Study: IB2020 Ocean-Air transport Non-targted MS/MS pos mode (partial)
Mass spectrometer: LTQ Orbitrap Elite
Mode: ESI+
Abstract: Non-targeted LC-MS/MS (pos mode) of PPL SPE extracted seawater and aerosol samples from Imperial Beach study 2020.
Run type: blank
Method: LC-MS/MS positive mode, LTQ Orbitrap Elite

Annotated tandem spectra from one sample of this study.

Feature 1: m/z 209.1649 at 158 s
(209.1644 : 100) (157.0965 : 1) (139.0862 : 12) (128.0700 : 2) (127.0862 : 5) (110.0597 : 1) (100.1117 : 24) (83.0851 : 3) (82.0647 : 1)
Likely formula C12H20N2O ([M+H]+, ion C12H21N2O+).
Annotated peaks: 83.0851 C6H11+ (C6H10N2O lost); 100.1117 C6H14N+ (C6H7NO lost); 110.0597 C6H8NO+ (C6H13N lost); 127.0862 C6H11N2O+ (C6H10 lost); 139.0862 C7H11N2O+ (C5H10 lost); 209.1644 C12H21N2O+ precursor

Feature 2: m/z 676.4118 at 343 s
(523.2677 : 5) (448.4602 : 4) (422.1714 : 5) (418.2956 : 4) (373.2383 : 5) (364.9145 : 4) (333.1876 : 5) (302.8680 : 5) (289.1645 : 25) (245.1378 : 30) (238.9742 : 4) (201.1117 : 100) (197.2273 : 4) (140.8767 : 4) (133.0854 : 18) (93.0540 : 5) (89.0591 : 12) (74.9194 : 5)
Likely formula C30H58O15 ([M+NH4]+, ion C30H62NO15+).
Annotated peaks: 89.0591 C4H9O2+; 93.0540 C3H9O3+; 133.0854 C6H13O3+; 201.1117 C10H17O4+; 245.1378 C12H21O5+; 289.1645 C14H25O6+
Ranked candidates for C30H58O15 [M+NH4]+: O=C(O)CCCCCCC(=O)OCCOCCOCCOCCOCCOCCOCCOCCOCCOCCOCCO (in silico) (0.21); none of these (0.79)

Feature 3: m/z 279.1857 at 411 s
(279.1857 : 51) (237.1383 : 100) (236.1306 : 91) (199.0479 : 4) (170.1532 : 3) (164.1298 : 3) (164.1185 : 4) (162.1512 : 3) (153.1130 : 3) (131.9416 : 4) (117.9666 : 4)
Likely formula C19H22N2 ([M+H]+, ion C19H23N2+).
Annotated peaks: 236.1306 C16H16N2+•; 237.1383 C16H17N2+ (C3H6 lost); 279.1857 C19H23N2+ precursor

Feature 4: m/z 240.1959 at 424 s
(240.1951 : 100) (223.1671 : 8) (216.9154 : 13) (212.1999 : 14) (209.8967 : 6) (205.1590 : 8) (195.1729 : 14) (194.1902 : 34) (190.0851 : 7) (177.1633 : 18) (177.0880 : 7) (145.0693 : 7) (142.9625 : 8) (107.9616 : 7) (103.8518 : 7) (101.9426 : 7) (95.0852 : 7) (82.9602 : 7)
The ion is C14H26NO2+.
Annotated peaks: 95.0852 C7H11+ (C7H15NO2 lost); 177.1633 C13H21+ (CH5NO2 lost); 194.1902 C13H24N+ (CH2O2 lost); 195.1729 C13H23O+ (CH3NO lost); 205.1590 C14H21O+ (H2O + NH3 lost); 212.1999 C13H26NO+ (CO lost); 240.1951 C14H26NO2+ precursor

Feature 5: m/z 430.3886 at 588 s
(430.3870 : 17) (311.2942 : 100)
The ion is C25H52NO4+.
Annotated peaks: 311.2942 C20H39O2+ (C5H13NO2 lost); 430.3870 C25H52NO4+ precursor

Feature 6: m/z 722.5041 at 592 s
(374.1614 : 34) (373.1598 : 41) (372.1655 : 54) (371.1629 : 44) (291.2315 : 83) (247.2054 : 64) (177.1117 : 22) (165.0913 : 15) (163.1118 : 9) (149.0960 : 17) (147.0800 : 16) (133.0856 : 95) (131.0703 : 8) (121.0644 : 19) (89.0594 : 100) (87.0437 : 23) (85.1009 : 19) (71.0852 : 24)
The ion is C37H72NO12+. Class: Phenol ethers.
Annotated peaks: 71.0852 C5H11+; 85.1009 C6H13+; 87.0437 C4H7O2+; 89.0594 C4H9O2+; 121.0644 C8H9O+; 131.0703 C6H11O3+; 133.0856 C6H13O3+; 147.0800 C10H11O+; 149.0960 C10H13O+; 163.1118 C11H15O+; 165.0913 C10H13O2+; 177.1117 C8H17O4+; 247.2054 C17H27O+; 291.2315 C19H31O2+; 372.1655 C17H26NO8+

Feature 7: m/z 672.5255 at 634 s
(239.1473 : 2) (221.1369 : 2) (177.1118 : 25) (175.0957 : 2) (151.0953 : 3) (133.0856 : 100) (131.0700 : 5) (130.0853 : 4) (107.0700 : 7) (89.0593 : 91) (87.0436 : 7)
Likely formula C34H70O11 ([M+NH4]+, ion C34H74NO11+). Class: Organooxygen compounds.
Annotated peaks: 87.0436 C4H7O2+; 89.0593 C4H9O2+; 107.0700 C4H11O3+; 131.0700 C6H11O3+; 133.0856 C6H13O3+; 177.1118 C8H17O4+
Ranked candidates for C34H70O11 [M+NH4]+: CCCCCCCCCCCCCCOCCOCCOCCOCCOCCOCCOCCOCCOCCOCCO (0.28); CCCCCCCCCCCCC(C)OCCOCCOCCOCCOCCOCCOCCOCCOCCOCCO (in silico) (0.05); none of these (0.67)

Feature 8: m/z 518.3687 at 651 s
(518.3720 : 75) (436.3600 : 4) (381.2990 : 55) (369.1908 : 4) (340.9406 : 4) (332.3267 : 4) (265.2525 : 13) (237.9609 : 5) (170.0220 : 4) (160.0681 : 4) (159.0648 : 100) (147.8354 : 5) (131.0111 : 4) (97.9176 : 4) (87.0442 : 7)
Likely formula C27H48O8 ([M+NH4]+, ion C27H52NO8+).
Annotated peaks: 87.0442 C4H7O2+; 159.0648 C7H11O4+; 265.2525 C18H33O+; 381.2990 C23H41O4+ (C4H11NO4 lost); 518.3720 C27H52NO8+ precursor
Ranked candidates for C27H48O8 [M+NH4]+: 2,3-diacetyloxypropyl 12-acetyloxyoctadecanoate, CCCCCCC(CCCCCCCCCCC(=O)OCC(COC(C)=O)OC(C)=O)OC(C)=O (0.45); 1,3-diacetyloxypropan-2-yl 12-acetyloxyoctadecanoate, CCCCCCC(CCCCCCCCCCC(=O)OC(COC(C)=O)COC(C)=O)OC(C)=O (0.07); CCCCCCCC(CCCCCCCCCC(=O)OCC(COC(C)=O)OC(C)=O)OC(C)=O (0.06); 2,3-diacetyloxypropyl 9-acetyloxyoctadecanoate, CCCCCCCCCC(CCCCCCCC(=O)OCC(COC(C)=O)OC(C)=O)OC(C)=O (0.04); 1,3-diacetyloxypropan-2-yl 10-acetyloxyoctadecanoate, CCCCCCCCC(CCCCCCCCC(=O)OC(COC(C)=O)COC(C)=O)OC(C)=O (0.03); none of these (0.35)

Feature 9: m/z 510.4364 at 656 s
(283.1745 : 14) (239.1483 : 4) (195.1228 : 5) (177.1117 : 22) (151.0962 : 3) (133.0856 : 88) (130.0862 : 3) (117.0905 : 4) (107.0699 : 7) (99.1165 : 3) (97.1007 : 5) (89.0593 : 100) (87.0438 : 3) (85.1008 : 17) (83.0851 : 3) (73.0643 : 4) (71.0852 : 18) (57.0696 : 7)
Likely formula C27H56O7 ([M+NH4]+, ion C27H60NO7+). Class: Organooxygen compounds.
Annotated peaks: 57.0696 C4H9+; 71.0852 C5H11+; 85.1008 C6H13+; 97.1007 C7H13+; 107.0699 C4H11O3+; 195.1228 C8H19O5+; 239.1483 C10H23O6+; 283.1745 C12H27O7+
Ranked candidates for C27H56O7 [M+NH4]+: CCCCCCCCCCCCCCCOCCOCCOCCOCCOCCOCCO (0.50); none of these (0.50)

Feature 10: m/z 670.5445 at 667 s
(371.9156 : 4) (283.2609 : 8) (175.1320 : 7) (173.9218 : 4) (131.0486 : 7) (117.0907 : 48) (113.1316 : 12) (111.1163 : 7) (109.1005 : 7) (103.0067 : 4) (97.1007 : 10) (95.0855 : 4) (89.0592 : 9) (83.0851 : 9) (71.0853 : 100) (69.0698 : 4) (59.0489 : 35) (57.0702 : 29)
Likely formula C35H72O10 ([M+NH4]+, ion C35H76NO10+). Class: Organooxygen compounds.
Annotated peaks: 57.0702 C4H9+; 59.0489 C3H7O+; 69.0698 C5H9+; 71.0853 C5H11+; 83.0851 C6H11+; 95.0855 C7H11+; 97.1007 C7H13+; 109.1005 C8H13+; 111.1163 C8H15+; 113.1316 C8H17+; 117.0907 C6H13O2+; 131.0486 C9H7O+; 175.1320 C9H19O3+
Ranked candidates for C35H72O10 [M+NH4]+: CCCCCCCCOCC(C)OCC(C)OCC(C)OCC(C)OCC(C)OCC(C)OCC(C)OCC(C)OCC(C)O (in silico) (0.13); none of these (0.87)

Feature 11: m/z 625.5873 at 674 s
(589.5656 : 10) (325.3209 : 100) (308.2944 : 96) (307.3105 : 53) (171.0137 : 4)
The ion is C38H77N2O4+. Class: Fatty Acyls.
Annotated peaks: 307.3105 C20H39N2+; 308.2944 C20H38NO+; 325.3209 C20H41N2O+; 589.5656 C38H73N2O2+ (2 H2O lost)

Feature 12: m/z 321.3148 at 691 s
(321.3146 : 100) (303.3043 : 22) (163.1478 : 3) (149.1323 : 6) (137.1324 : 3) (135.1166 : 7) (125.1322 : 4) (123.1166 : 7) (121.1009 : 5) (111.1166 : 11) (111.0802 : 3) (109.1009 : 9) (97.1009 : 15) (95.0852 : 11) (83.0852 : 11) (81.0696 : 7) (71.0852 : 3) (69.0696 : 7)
The ion is C22H41O+. Class: Fatty Acyls.
Annotated peaks: 69.0696 C5H9+; 71.0852 C5H11+; 81.0696 C6H9+; 83.0852 C6H11+; 95.0852 C7H11+; 97.1009 C7H13+; 109.1009 C8H13+; 111.0802 C7H11O+; 111.1166 C8H15+; 121.1009 C9H13+; 123.1166 C9H15+ (C13H26O lost); 125.1322 C9H17+ (C13H24O lost); 135.1166 C10H15+ (C12H26O lost); 137.1324 C10H17+ (C12H24O lost); 149.1323 C11H17+ (C11H24O lost); 163.1478 C12H19+ (C10H22O lost); 303.3043 C22H39+ (H2O lost); 321.3146 C22H41O+ precursor

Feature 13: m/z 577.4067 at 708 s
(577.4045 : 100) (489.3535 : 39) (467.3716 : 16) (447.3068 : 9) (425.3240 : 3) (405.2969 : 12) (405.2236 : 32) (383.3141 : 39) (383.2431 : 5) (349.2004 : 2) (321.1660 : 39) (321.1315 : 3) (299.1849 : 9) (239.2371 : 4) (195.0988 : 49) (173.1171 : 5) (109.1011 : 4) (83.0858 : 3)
Likely formula C32H58O7 ([M+Na]+, ion C32H58NaO7+). Class: Glycerolipids.
Annotated peaks: 83.0858 C6H11+; 109.1011 C8H13+; 173.1171 C9H17O3+; 195.0988 C9H16NaO3+; 239.2371 C16H31O+; 299.1849 C16H27O5+; 321.1660 C16H26NaO5+; 383.2431 C21H35O6+ (C11H23NaO lost); 383.3141 C23H43O4+ (C9H15NaO3 lost); 405.2236 C21H34NaO6+ (C11H24O lost); 405.2969 C23H42NaO4+ (C9H16O3 lost); 447.3068 C25H44NaO5+ (C7H14O2 lost); 467.3716 C28H51O5+ (C4H7NaO2 lost); 489.3535 C28H50NaO5+ (C4H8O2 lost); 577.4045 C32H58NaO7+ precursor

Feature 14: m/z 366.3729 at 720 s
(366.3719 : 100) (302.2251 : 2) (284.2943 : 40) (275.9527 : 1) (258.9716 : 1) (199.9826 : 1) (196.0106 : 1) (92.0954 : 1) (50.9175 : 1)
The ion is C24H48NO+.
Annotated peaks: 284.2943 C18H38NO+ (C6H10 lost); 366.3719 C24H48NO+ precursor
Ranked candidates for C24H47NO [M+H]+: N-cyclohexyloctadecanamide, CCCCCCCCCCCCCCCCCC(=O)NC1CCCCC1 (0.11); N-(3-ethylcyclobutyl)octadecanamide, CCCCCCCCCCCCCCCCCC(=O)NC1CC(CC)C1 (0.03); none of these (0.86)

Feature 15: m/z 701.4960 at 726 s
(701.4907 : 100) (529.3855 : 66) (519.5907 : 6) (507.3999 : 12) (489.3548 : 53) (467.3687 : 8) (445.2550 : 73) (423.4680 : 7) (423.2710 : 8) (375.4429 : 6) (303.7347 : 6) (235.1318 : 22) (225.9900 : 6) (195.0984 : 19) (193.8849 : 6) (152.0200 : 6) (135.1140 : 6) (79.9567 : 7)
Likely formula C40H70O8 ([M+Na]+, ion C40H70NaO8+). Class: Glycerolipids.
Annotated peaks: 195.0984 C9H16NaO3+; 235.1318 C14H19O3+; 423.2710 C22H40NaO6+; 445.2550 C24H38NaO6+; 467.3687 C26H52NaO5+; 507.3999 C29H56NaO5+ (C11H14O3 lost); 701.4907 C40H70NaO8+ precursor
